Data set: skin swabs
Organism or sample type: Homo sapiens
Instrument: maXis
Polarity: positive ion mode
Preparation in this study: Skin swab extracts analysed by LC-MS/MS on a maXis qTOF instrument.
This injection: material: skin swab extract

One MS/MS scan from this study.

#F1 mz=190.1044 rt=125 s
118.085,13 C5H12NO2+ (C3H4O2 lost)
127.052,5
144.101,100 C7H14NO2+ (CH2O2 lost)
145.088,7
162.048,10
167.965,7
172.041,9
172.095,44 C8H14NO3+ (H2O lost)
179.062,7
190.105,62 C8H16NO4+ (precursor)

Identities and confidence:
F1 (190.1044): The ion is C8H16NO4+. Class: Carboxylic acids and derivatives.
